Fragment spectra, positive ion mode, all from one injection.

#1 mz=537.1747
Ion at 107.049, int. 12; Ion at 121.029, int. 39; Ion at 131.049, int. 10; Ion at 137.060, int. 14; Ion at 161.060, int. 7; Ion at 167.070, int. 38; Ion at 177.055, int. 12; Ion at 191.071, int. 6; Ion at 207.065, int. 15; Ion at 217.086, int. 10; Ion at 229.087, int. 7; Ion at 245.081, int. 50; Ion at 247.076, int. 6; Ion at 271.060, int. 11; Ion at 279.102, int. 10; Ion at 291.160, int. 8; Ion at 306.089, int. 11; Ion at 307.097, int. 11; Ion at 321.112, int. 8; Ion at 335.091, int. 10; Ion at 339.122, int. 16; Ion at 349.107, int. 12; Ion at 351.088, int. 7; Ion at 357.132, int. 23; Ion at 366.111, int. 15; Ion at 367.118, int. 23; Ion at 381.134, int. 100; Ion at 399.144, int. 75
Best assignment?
The ion is C29H29O10+. (p = 0.96). RT 4.8 min.
Annotated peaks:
- 107.049 = C7H7O+
- 121.029 = C7H5O2+
- 131.049 = C9H7O+
- 137.060 = C8H9O2+
- 161.060 = C10H9O2+
- 167.070 = C9H11O3+
- 177.055 = C10H9O3+
- 191.071 = C11H11O3+
- 207.065 = C11H11O4+
- 217.086 = C13H13O3+
- 229.087 = C14H13O3+
- 245.081 = C14H13O4+
- 247.076 = C17H11O2+
- 279.102 = C18H15O3+
- 291.160 = C17H23O4+
- 306.089 = C19H14O4+•
- 307.097 = C19H15O4+
- 321.112 = C20H17O4+
- 335.091 = C20H15O5+
- 349.107 = C21H17O5+
- 366.111 = C21H18O6+•
- 367.118 = C21H19O6+
- 381.134 = C22H21O6+
- 399.144 = C22H23O7+

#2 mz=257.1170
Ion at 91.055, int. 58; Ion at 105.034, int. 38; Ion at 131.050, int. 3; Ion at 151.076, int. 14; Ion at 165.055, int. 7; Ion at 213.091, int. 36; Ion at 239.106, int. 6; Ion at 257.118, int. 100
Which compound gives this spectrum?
The ion is C16H17O3+. (p = 0.99). RT 4.5 min.
Annotated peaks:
- 91.055 = C7H7+
- 105.034 = C7H5O+
- 131.050 = C9H7O+
- 151.076 = C9H11O2+
- 165.055 = C9H9O3+
- 213.091 = C14H13O2+
- 257.118 = precursor

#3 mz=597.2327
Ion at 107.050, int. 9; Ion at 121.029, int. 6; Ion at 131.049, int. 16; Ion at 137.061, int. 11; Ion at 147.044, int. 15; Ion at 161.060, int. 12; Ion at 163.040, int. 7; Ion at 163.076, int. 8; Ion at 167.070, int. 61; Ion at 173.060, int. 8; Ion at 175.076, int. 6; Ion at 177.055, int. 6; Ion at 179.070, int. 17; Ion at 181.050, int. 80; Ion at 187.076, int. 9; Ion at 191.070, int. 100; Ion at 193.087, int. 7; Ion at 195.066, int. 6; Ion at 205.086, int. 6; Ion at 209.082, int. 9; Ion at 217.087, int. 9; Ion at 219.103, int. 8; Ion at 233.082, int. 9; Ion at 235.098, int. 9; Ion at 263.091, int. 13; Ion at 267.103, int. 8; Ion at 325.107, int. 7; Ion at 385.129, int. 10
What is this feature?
Level 3: related to the [M+H]+ ion of HDPP-syringaresinol, COc1cc(C(=O)C(CO)Oc2c(OC)cc(C3OCC4C(c5cc(OC)c(O)c(OC)c5)OCC34)cc2OC)cc(OC)c1O, with -CH2O2 (-46.0055 Da). So [M+H]+ of C32H36O11. The formula is firmer than the structure. RT 4.6 min.
Annotated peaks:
- 107.050 = C7H7O+
- 131.049 = C9H7O+
- 137.061 = C8H9O2+
- 161.060 = C10H9O2+
- 163.076 = C10H11O2+
- 167.070 = C9H11O3+
- 173.060 = C11H9O2+
- 175.076 = C11H11O2+
- 179.070 = C10H11O3+
- 181.050 = C9H9O4+
- 187.076 = C12H11O2+
- 191.070 = C11H11O3+
- 193.087 = C11H13O3+
- 195.066 = C10H11O4+
- 205.086 = C12H13O3+
- 209.082 = C11H13O4+
- 217.087 = C13H13O3+
- 219.103 = C13H15O3+
- 233.082 = C13H13O4+
- 235.098 = C13H15O4+
- 267.103 = C17H15O3+
- 325.107 = C19H17O5+
- 385.129 = C21H21O7+

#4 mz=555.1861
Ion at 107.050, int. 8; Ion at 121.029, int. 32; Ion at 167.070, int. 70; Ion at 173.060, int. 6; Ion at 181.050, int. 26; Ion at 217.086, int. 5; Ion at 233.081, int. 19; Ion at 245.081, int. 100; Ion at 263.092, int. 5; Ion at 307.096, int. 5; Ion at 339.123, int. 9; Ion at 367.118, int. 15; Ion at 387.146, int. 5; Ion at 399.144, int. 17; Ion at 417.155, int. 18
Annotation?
Ion C29H31O11+, likely [M+H]+ of C29H30O11; structure open. (p = 0.97). RT 4.7 min.
Annotated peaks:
- 107.050 = C7H7O+
- 121.029 = C7H5O2+
- 167.070 = C9H11O3+
- 173.060 = C11H9O2+
- 181.050 = C9H9O4+
- 217.086 = C13H13O3+
- 233.081 = C13H13O4+
- 245.081 = C14H13O4+
- 263.092 = C14H15O5+
- 307.096 = C19H15O4+
- 339.123 = C20H19O5+
- 367.118 = C21H19O6+
- 399.144 = C22H23O7+
- 417.155 = C22H25O8+

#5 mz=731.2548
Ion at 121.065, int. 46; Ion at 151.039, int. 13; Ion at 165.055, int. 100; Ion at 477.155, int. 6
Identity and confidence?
Ion formula probably C36H43O16+. (p = 0.69). RT 4.5 min.
Annotated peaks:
- 121.065 = C8H9O+
- 151.039 = C8H7O3+
- 165.055 = C9H9O3+
- 477.155 = C27H25O8+

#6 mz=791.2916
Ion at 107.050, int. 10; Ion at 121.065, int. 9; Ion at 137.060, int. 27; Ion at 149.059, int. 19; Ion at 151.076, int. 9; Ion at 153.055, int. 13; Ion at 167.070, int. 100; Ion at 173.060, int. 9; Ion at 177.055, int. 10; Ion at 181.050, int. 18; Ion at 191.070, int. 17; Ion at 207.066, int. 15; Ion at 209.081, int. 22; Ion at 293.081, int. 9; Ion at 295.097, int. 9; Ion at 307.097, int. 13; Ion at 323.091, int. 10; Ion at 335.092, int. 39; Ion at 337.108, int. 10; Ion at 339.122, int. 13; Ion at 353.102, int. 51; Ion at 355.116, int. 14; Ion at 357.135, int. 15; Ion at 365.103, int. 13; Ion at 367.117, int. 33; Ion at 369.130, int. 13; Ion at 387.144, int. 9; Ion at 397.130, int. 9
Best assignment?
The ion is C42H47O15+. (p = 0.93). RT 4.6 min.
Annotated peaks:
- 107.050 = C7H7O+
- 121.065 = C8H9O+
- 137.060 = C8H9O2+
- 149.059 = C9H9O2+
- 151.076 = C9H11O2+
- 153.055 = C8H9O3+
- 167.070 = C9H11O3+
- 173.060 = C11H9O2+
- 177.055 = C10H9O3+
- 181.050 = C9H9O4+
- 191.070 = C11H11O3+
- 207.066 = C11H11O4+
- 209.081 = C11H13O4+
- 293.081 = C18H13O4+
- 295.097 = C18H15O4+
- 307.097 = C19H15O4+
- 323.091 = C19H15O5+
- 335.092 = C20H15O5+
- 337.108 = C20H17O5+
- 339.122 = C20H19O5+
- 353.102 = C20H17O6+
- 357.135 = C20H21O6+
- 365.103 = C21H17O6+
- 387.144 = C21H23O7+
- 397.130 = C22H21O7+

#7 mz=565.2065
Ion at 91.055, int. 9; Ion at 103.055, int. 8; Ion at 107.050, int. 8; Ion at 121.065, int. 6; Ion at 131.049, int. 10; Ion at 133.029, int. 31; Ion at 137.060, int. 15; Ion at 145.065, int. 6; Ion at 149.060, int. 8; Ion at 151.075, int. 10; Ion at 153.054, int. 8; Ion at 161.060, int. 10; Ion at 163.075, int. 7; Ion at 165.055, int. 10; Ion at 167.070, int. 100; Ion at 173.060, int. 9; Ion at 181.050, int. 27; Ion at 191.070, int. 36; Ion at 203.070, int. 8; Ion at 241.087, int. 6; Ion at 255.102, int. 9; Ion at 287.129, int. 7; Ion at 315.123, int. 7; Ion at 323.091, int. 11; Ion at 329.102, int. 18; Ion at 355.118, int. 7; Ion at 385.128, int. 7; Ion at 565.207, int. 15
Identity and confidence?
The ion is C31H33O10+. (p = 0.93). RT 4.6 min.
Annotated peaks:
- 91.055 = C7H7+
- 103.055 = C8H7+
- 107.050 = C7H7O+
- 121.065 = C8H9O+
- 131.049 = C9H7O+
- 133.029 = C8H5O2+
- 137.060 = C8H9O2+
- 145.065 = C10H9O+
- 149.060 = C9H9O2+
- 151.075 = C9H11O2+
- 153.054 = C8H9O3+
- 161.060 = C10H9O2+
- 163.075 = C10H11O2+
- 165.055 = C9H9O3+
- 167.070 = C9H11O3+
- 173.060 = C11H9O2+
- 181.050 = C9H9O4+
- 191.070 = C11H11O3+
- 203.070 = C12H11O3+
- 241.087 = C15H13O3+
- 255.102 = C16H15O3+
- 287.129 = C17H19O4+
- 315.123 = C18H19O5+
- 323.091 = C19H15O5+
- 329.102 = C18H17O6+
- 355.118 = C20H19O6+
- 385.128 = C21H21O7+
- 565.207 = precursor

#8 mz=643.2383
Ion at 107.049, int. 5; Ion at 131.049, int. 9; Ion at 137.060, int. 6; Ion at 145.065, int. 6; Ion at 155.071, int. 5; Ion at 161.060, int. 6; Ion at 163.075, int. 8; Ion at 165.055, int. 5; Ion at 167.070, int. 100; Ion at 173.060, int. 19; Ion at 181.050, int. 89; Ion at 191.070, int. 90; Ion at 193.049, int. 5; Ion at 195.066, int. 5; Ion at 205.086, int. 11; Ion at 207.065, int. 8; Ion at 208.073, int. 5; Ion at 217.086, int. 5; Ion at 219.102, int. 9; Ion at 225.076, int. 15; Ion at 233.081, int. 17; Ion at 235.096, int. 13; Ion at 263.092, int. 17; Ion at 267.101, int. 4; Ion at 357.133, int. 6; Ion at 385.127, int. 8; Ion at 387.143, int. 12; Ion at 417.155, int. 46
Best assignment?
Ion C33H39O13+, likely [M+H]+ of C33H38O13; structure open. Class: Furanoid lignans. (p = 0.88). RT 4.6 min.
Annotated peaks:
- 107.049 = C7H7O+
- 131.049 = C9H7O+
- 137.060 = C8H9O2+
- 145.065 = C10H9O+
- 155.071 = C8H11O3+
- 161.060 = C10H9O2+
- 163.075 = C10H11O2+
- 165.055 = C9H9O3+
- 167.070 = C9H11O3+
- 173.060 = C11H9O2+
- 181.050 = C9H9O4+
- 191.070 = C11H11O3+
- 193.049 = C10H9O4+
- 195.066 = C10H11O4+
- 205.086 = C12H13O3+
- 207.065 = C11H11O4+
- 217.086 = C13H13O3+
- 219.102 = C13H15O3+
- 225.076 = C11H13O5+
- 233.081 = C13H13O4+
- 235.096 = C13H15O4+
- 263.092 = C14H15O5+
- 267.101 = C17H15O3+
- 417.155 = C22H25O8+

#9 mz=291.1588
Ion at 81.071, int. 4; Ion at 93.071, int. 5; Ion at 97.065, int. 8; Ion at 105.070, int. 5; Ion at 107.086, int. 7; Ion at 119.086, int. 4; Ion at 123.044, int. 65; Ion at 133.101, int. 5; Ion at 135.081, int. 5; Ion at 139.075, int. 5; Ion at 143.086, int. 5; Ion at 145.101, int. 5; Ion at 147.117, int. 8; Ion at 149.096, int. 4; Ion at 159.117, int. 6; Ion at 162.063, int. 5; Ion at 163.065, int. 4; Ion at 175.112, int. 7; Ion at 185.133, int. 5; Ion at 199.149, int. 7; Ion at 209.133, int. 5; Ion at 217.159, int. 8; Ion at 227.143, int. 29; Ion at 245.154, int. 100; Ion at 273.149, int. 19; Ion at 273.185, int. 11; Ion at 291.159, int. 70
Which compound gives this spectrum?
The ion is C17H23O4+. (p = 0.99). RT 4.7 min.
Annotated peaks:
- 81.071 = C6H9+
- 93.071 = C7H9+
- 97.065 = C6H9O+
- 105.070 = C8H9+
- 107.086 = C8H11+
- 119.086 = C9H11+
- 123.044 = C7H7O2+
- 133.101 = C10H13+
- 135.081 = C9H11O+
- 139.075 = C8H11O2+
- 143.086 = C11H11+
- 145.101 = C11H13+
- 147.117 = C11H15+
- 149.096 = C10H13O+
- 159.117 = C12H15+
- 175.112 = C12H15O+
- 185.133 = C14H17+
- 199.149 = C15H19+
- 209.133 = C16H17+
- 217.159 = C15H21O+
- 227.143 = C16H19O+
- 245.154 = C16H21O2+
- 273.149 = C17H21O3+
- 291.159 = precursor

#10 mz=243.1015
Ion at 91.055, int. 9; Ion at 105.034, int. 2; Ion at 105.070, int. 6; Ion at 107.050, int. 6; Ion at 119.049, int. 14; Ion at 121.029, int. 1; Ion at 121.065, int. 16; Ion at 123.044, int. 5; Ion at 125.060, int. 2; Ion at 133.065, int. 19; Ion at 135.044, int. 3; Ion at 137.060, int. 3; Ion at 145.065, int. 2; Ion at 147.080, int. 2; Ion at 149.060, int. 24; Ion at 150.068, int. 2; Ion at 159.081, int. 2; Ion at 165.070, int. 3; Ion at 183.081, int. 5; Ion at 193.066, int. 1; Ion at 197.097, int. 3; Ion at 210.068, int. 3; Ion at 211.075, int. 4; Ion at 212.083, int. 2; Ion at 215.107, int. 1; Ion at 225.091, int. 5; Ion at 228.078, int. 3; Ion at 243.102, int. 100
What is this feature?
The ion is C15H15O3+. Class: Stilbenes. (p = 1.00). RT 4.8 min.
Annotated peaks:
- 91.055 = C7H7+
- 105.034 = C7H5O+
- 105.070 = C8H9+
- 107.050 = C7H7O+
- 119.049 = C8H7O+
- 121.029 = C7H5O2+
- 121.065 = C8H9O+
- 123.044 = C7H7O2+
- 125.060 = C7H9O2+
- 133.065 = C9H9O+
- 135.044 = C8H7O2+
- 137.060 = C8H9O2+
- 145.065 = C10H9O+
- 147.080 = C10H11O+
- 149.060 = C9H9O2+
- 159.081 = C11H11O+
- 165.070 = C13H9+
- 183.081 = C13H11O+
- 193.066 = C14H9O+
- 197.097 = C14H13O+
- 210.068 = C14H10O2+•
- 211.075 = C14H11O2+
- 215.107 = C14H15O2+
- 225.091 = C15H13O2+
- 228.078 = C14H12O3+•
- 243.102 = precursor

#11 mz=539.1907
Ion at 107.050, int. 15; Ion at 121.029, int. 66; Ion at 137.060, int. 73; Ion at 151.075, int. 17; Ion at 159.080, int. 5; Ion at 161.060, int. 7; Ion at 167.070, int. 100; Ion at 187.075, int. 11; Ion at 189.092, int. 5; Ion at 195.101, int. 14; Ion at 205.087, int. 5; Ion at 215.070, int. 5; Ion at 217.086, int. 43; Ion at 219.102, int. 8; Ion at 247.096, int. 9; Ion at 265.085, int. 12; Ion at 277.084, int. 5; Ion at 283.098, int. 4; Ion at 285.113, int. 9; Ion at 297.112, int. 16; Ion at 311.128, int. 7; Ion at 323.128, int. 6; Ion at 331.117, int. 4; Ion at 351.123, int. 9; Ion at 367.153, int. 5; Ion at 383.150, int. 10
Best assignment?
Ion C29H31O10+, likely [M+H]+ of C29H30O10; structure open. (p = 0.94). RT 4.5 min.
Annotated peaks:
- 107.050 = C7H7O+
- 121.029 = C7H5O2+
- 137.060 = C8H9O2+
- 151.075 = C9H11O2+
- 159.080 = C11H11O+
- 161.060 = C10H9O2+
- 167.070 = C9H11O3+
- 187.075 = C12H11O2+
- 189.092 = C12H13O2+
- 195.101 = C11H15O3+
- 205.087 = C12H13O3+
- 215.070 = C13H11O3+
- 217.086 = C13H13O3+
- 219.102 = C13H15O3+
- 247.096 = C14H15O4+
- 283.098 = C17H15O4+
- 285.113 = C17H17O4+
- 297.112 = C18H17O4+
- 311.128 = C19H19O4+
- 323.128 = C20H19O4+
- 351.123 = C21H19O5+
- 383.150 = C22H23O6+

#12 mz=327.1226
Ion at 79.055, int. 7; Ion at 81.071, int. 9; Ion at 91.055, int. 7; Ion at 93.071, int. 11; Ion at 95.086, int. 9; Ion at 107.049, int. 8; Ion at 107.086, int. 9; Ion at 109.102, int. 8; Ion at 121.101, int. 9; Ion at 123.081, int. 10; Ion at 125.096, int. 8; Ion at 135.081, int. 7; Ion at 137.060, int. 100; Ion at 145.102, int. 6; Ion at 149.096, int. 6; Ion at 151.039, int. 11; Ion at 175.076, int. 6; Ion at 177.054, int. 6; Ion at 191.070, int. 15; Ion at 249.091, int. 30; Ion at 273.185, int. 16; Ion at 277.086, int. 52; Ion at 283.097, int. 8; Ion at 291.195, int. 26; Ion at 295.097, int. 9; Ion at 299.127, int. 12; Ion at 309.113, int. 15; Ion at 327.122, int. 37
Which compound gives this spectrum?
The ion is C19H19O5+. (p = 0.99). RT 4.6 min.
Annotated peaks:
- 79.055 = C6H7+
- 81.071 = C6H9+
- 91.055 = C7H7+
- 93.071 = C7H9+
- 95.086 = C7H11+
- 107.049 = C7H7O+
- 107.086 = C8H11+
- 109.102 = C8H13+
- 121.101 = C9H13+
- 123.081 = C8H11O+
- 125.096 = C8H13O+
- 135.081 = C9H11O+
- 137.060 = C8H9O2+
- 145.102 = C11H13+
- 149.096 = C10H13O+
- 151.039 = C8H7O3+
- 175.076 = C11H11O2+
- 177.054 = C10H9O3+
- 191.070 = C11H11O3+
- 249.091 = C17H13O2+
- 277.086 = C18H13O3+
- 283.097 = C17H15O4+
- 295.097 = C18H15O4+
- 309.113 = C19H17O4+
- 327.122 = precursor

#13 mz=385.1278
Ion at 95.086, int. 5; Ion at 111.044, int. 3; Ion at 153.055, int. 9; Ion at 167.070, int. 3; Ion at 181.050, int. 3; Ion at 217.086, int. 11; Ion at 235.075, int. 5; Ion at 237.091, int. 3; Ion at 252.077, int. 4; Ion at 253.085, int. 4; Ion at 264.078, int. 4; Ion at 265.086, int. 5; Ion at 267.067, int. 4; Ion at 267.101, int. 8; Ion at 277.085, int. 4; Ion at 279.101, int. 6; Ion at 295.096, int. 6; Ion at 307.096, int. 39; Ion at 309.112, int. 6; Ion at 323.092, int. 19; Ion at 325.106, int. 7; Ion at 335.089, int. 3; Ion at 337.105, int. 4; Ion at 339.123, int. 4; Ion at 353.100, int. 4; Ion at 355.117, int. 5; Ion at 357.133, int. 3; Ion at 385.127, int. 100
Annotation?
The ion is C21H21O7+. (p = 1.00). RT 4.7 min.
Annotated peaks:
- 95.086 = C7H11+
- 111.044 = C6H7O2+
- 153.055 = C8H9O3+
- 167.070 = C9H11O3+
- 181.050 = C9H9O4+
- 217.086 = C13H13O3+
- 237.091 = C16H13O2+
- 265.086 = C17H13O3+
- 267.101 = C17H15O3+
- 279.101 = C18H15O3+
- 307.096 = C19H15O4+
- 309.112 = C19H17O4+
- 323.092 = C19H15O5+
- 339.123 = C20H19O5+
- 357.133 = C20H21O6+
- 385.127 = precursor

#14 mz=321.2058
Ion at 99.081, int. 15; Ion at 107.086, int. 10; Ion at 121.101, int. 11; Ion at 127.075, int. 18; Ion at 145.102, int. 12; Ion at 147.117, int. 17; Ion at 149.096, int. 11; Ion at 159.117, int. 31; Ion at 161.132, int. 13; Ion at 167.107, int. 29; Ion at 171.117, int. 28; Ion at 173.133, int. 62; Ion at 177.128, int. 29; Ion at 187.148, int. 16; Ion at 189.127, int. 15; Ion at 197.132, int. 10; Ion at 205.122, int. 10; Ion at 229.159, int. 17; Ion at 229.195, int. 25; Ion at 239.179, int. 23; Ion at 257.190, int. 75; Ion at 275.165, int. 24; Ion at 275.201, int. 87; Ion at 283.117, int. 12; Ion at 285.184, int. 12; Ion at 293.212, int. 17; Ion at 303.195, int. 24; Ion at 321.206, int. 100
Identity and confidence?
Ion C19H29O4+, likely [M+H]+ of C19H28O4; structure open. (p = 0.74). RT 4.8 min.
Annotated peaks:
- 99.081 = C6H11O+
- 107.086 = C8H11+
- 121.101 = C9H13+
- 127.075 = C7H11O2+
- 145.102 = C11H13+
- 147.117 = C11H15+
- 149.096 = C10H13O+
- 159.117 = C12H15+
- 161.132 = C12H17+
- 167.107 = C10H15O2+
- 171.117 = C13H15+
- 173.133 = C13H17+
- 177.128 = C12H17O+
- 187.148 = C14H19+
- 189.127 = C13H17O+
- 205.122 = C13H17O2+
- 229.159 = C16H21O+
- 229.195 = C17H25+
- 239.179 = C18H23+
- 257.190 = C18H25O+
- 275.165 = C17H23O3+
- 275.201 = C18H27O2+
- 293.212 = C18H29O3+
- 321.206 = precursor

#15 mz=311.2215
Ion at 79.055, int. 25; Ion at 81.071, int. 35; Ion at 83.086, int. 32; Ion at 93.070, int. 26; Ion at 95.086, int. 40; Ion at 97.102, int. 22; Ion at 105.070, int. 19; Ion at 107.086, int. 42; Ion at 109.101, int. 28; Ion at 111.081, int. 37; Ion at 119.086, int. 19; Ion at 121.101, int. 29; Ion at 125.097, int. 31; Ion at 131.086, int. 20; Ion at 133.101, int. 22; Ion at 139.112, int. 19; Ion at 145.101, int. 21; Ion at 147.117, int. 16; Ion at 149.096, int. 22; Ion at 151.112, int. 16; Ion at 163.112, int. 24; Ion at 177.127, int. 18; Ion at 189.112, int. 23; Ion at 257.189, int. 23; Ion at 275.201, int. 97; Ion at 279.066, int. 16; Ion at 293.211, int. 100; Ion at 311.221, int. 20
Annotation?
The ion is C18H31O4+. Class: Fatty Acyls. (p = 1.00). RT 4.7 min.
Annotated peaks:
- 79.055 = C6H7+
- 81.071 = C6H9+
- 83.086 = C6H11+
- 93.070 = C7H9+
- 95.086 = C7H11+
- 97.102 = C7H13+
- 105.070 = C8H9+
- 107.086 = C8H11+
- 109.101 = C8H13+
- 111.081 = C7H11O+
- 119.086 = C9H11+
- 121.101 = C9H13+
- 125.097 = C8H13O+
- 131.086 = C10H11+
- 133.101 = C10H13+
- 139.112 = C9H15O+
- 145.101 = C11H13+
- 147.117 = C11H15+
- 149.096 = C10H13O+
- 151.112 = C10H15O+
- 163.112 = C11H15O+
- 177.127 = C12H17O+
- 189.112 = C9H17O4+
- 275.201 = C18H27O2+
- 293.211 = C18H29O3+
- 311.221 = precursor

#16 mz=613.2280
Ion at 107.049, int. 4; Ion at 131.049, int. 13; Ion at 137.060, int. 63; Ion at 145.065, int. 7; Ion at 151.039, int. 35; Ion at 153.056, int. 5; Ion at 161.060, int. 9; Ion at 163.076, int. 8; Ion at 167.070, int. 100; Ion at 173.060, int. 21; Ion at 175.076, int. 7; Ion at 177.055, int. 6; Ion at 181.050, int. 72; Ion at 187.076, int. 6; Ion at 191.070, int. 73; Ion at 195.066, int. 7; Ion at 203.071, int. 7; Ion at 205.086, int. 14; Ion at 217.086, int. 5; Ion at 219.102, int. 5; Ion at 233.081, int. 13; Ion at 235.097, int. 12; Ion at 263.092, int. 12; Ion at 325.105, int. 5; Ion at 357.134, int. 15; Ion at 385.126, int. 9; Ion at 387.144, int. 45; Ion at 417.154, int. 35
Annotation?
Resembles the [M+H]+ spectrum of HDPP-syringaresinol (COc1cc(C(=O)C(CO)Oc2c(OC)cc(C3OCC4C(c5cc(OC)c(O)c(OC)c5)OCC34)cc2OC)cc(OC)c1O, m/z 643.2385); the precursor differs by -CH2O. Formula C32H36O12, [M+H]+. The link is tentative. RT 4.7 min.
Annotated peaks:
- 107.049 = C7H7O+
- 131.049 = C9H7O+
- 137.060 = C8H9O2+
- 145.065 = C10H9O+
- 151.039 = C8H7O3+
- 153.056 = C8H9O3+
- 161.060 = C10H9O2+
- 163.076 = C10H11O2+
- 167.070 = C9H11O3+
- 173.060 = C11H9O2+
- 175.076 = C11H11O2+
- 177.055 = C10H9O3+
- 181.050 = C9H9O4+
- 187.076 = C12H11O2+
- 191.070 = C11H11O3+
- 195.066 = C10H11O4+
- 203.071 = C12H11O3+
- 205.086 = C12H13O3+
- 217.086 = C13H13O3+
- 219.102 = C13H15O3+
- 233.081 = C13H13O4+
- 235.097 = C13H15O4+
- 263.092 = C14H15O5+
- 357.134 = C20H21O6+
- 387.144 = C21H23O7+
- 417.154 = C22H25O8+

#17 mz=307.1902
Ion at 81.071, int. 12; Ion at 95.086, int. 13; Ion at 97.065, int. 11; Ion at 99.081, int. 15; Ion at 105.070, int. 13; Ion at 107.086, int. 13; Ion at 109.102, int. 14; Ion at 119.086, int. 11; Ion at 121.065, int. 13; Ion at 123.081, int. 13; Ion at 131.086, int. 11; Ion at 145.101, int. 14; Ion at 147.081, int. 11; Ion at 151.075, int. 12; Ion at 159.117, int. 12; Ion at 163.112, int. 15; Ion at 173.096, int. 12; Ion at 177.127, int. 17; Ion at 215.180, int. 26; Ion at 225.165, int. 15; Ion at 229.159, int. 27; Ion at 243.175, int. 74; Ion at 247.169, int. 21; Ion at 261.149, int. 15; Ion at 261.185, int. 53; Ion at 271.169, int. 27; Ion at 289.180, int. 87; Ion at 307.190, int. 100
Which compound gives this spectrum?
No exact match. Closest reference: artemisinin, CC1CCC2C(C)C(=O)OC3OC4(C)CCC1C32OO4 ([M+H-H2O]+ 265.1434), shifted by +42.0470 (+C3H6). That gives C18H27O4+. The formula is firmer than the structure. RT 4.8 min.
Annotated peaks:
- 81.071 = C6H9+
- 95.086 = C7H11+
- 97.065 = C6H9O+
- 105.070 = C8H9+
- 107.086 = C8H11+
- 119.086 = C9H11+
- 121.065 = C8H9O+
- 123.081 = C8H11O+
- 131.086 = C10H11+
- 145.101 = C11H13+
- 147.081 = C10H11O+
- 151.075 = C9H11O2+
- 159.117 = C12H15+
- 163.112 = C11H15O+
- 173.096 = C12H13O+
- 177.127 = C12H17O+
- 215.180 = C16H23+
- 225.165 = C17H21+
- 229.159 = C16H21O+
- 243.175 = C17H23O+
- 247.169 = C16H23O2+
- 261.185 = C17H25O2+
- 271.169 = C18H23O2+
- 289.180 = C18H25O3+
- 307.190 = precursor

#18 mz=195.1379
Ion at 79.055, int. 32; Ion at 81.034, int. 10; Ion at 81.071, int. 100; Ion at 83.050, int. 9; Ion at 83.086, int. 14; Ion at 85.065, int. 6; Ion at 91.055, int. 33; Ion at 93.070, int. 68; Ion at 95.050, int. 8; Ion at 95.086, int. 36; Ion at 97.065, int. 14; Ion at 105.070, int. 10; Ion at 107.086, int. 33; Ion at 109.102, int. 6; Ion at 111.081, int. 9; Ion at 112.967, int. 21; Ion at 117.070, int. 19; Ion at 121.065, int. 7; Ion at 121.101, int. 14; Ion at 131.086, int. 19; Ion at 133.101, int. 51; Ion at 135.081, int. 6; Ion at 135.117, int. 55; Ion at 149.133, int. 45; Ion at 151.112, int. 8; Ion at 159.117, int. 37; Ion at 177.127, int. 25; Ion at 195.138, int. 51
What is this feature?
The ion is C12H19O2+. (p = 1.00). RT 4.7 min.
Annotated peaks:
- 79.055 = C6H7+
- 81.034 = C5H5O+
- 81.071 = C6H9+
- 83.050 = C5H7O+
- 83.086 = C6H11+
- 85.065 = C5H9O+
- 91.055 = C7H7+
- 93.070 = C7H9+
- 95.050 = C6H7O+
- 95.086 = C7H11+
- 97.065 = C6H9O+
- 105.070 = C8H9+
- 107.086 = C8H11+
- 109.102 = C8H13+
- 111.081 = C7H11O+
- 117.070 = C9H9+
- 121.065 = C8H9O+
- 121.101 = C9H13+
- 131.086 = C10H11+
- 133.101 = C10H13+
- 135.081 = C9H11O+
- 135.117 = C10H15+
- 149.133 = C11H17+
- 151.112 = C10H15O+
- 159.117 = C12H15+
- 177.127 = C12H17O+
- 195.138 = precursor

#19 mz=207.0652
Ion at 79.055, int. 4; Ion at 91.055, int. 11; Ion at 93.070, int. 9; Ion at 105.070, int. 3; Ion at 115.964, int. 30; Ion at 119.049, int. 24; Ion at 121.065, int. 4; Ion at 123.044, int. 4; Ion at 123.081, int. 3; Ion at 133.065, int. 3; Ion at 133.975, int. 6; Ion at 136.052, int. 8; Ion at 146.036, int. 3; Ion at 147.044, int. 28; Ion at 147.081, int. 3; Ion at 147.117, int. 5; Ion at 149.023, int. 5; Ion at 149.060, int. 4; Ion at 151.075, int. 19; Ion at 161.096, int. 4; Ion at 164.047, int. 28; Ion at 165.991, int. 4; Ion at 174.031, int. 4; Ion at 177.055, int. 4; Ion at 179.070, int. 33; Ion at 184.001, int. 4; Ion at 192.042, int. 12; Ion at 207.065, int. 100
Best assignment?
The ion is C11H11O4+. (p = 1.00). RT 4.8 min.
Annotated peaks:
- 79.055 = C6H7+
- 91.055 = C7H7+
- 93.070 = C7H9+
- 105.070 = C8H9+
- 119.049 = C8H7O+
- 121.065 = C8H9O+
- 123.044 = C7H7O2+
- 123.081 = C8H11O+
- 133.065 = C9H9O+
- 136.052 = C8H8O2+•
- 147.044 = C9H7O2+
- 149.023 = C8H5O3+
- 149.060 = C9H9O2+
- 151.075 = C9H11O2+
- 164.047 = C9H8O3+•
- 174.031 = C10H6O3+•
- 177.055 = C10H9O3+
- 179.070 = C10H11O3+
- 192.042 = C10H8O4+•
- 207.065 = precursor

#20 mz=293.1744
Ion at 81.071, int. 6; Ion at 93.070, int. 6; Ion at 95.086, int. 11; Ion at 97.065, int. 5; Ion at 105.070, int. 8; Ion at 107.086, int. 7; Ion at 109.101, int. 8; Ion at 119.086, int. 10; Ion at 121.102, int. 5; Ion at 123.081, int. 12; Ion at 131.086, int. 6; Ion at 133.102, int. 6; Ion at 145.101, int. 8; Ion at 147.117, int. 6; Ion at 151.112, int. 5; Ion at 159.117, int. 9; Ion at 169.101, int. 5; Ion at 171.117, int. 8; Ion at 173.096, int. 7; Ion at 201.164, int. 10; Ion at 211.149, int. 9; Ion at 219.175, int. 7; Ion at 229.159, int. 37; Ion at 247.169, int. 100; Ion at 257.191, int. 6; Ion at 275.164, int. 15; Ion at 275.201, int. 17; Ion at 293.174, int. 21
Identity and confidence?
Ion C17H25O4+, likely [M+H]+ of C17H24O4; structure open. (p = 0.94). RT 4.5 min.
Annotated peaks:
- 81.071 = C6H9+
- 93.070 = C7H9+
- 95.086 = C7H11+
- 97.065 = C6H9O+
- 105.070 = C8H9+
- 107.086 = C8H11+
- 109.101 = C8H13+
- 119.086 = C9H11+
- 121.102 = C9H13+
- 123.081 = C8H11O+
- 131.086 = C10H11+
- 133.102 = C10H13+
- 145.101 = C11H13+
- 147.117 = C11H15+
- 151.112 = C10H15O+
- 159.117 = C12H15+
- 171.117 = C13H15+
- 173.096 = C12H13O+
- 201.164 = C15H21+
- 211.149 = C16H19+
- 219.175 = C15H23O+
- 229.159 = C16H21O+
- 247.169 = C16H23O2+
- 275.164 = C17H23O3+
- 293.174 = precursor
Structure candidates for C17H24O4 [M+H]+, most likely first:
- Aquilarabietic acid K, CC1(C(=O)O)CCCC2(C)C3CCC(=O)CC3C(=O)CC12 (0.40)
- CC1(C(=O)O)CCCC2(C)C1CCC13OC1C(=O)CCC23 (0.06)
- CC1(C(=O)O)CCCC2(C)C1CCC1=CC(=O)CCC12O (0.05)
- something else (0.49)

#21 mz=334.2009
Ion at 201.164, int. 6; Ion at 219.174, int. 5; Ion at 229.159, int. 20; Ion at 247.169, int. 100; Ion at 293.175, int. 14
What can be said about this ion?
The ion is C19H28NO4+. Another ion of the same compound would help confirm this. (p = 0.93). RT 4.5 min.
Annotated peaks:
- 201.164 = C15H21+
- 219.174 = C15H23O+
- 229.159 = C16H21O+
- 247.169 = C16H23O2+
- 293.175 = C17H25O4+

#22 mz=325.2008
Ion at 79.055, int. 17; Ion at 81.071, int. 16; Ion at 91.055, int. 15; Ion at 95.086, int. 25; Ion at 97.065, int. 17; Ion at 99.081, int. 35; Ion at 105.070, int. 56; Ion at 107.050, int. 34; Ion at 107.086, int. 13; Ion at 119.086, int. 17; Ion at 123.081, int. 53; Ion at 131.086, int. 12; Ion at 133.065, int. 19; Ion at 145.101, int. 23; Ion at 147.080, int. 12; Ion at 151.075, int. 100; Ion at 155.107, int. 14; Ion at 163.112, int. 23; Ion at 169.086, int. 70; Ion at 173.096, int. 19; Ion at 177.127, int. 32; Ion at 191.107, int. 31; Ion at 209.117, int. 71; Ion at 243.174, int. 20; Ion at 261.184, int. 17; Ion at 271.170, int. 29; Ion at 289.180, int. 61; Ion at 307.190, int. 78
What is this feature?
The ion is C18H29O5+. (p = 1.00). RT 4.8 min.
Annotated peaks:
- 79.055 = C6H7+
- 81.071 = C6H9+
- 91.055 = C7H7+
- 95.086 = C7H11+
- 97.065 = C6H9O+
- 99.081 = C6H11O+
- 105.070 = C8H9+
- 107.050 = C7H7O+
- 107.086 = C8H11+
- 119.086 = C9H11+
- 123.081 = C8H11O+
- 131.086 = C10H11+
- 133.065 = C9H9O+
- 145.101 = C11H13+
- 147.080 = C10H11O+
- 151.075 = C9H11O2+
- 155.107 = C9H15O2+
- 163.112 = C11H15O+
- 169.086 = C9H13O3+
- 173.096 = C12H13O+
- 177.127 = C12H17O+
- 191.107 = C12H15O2+
- 209.117 = C12H17O3+
- 271.170 = C18H23O2+
- 289.180 = C18H25O3+
- 307.190 = C18H27O4+

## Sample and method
Species: Mus musculus
MS platform: Q Exactive
Method: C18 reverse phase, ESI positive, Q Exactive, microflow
Extract: methanol-water (4:1)
Material: feces
Dataset: 09182020 Mouse diet study microflow
Tags: feeding study, iron overload, iron deficiency, metals, iron
Repository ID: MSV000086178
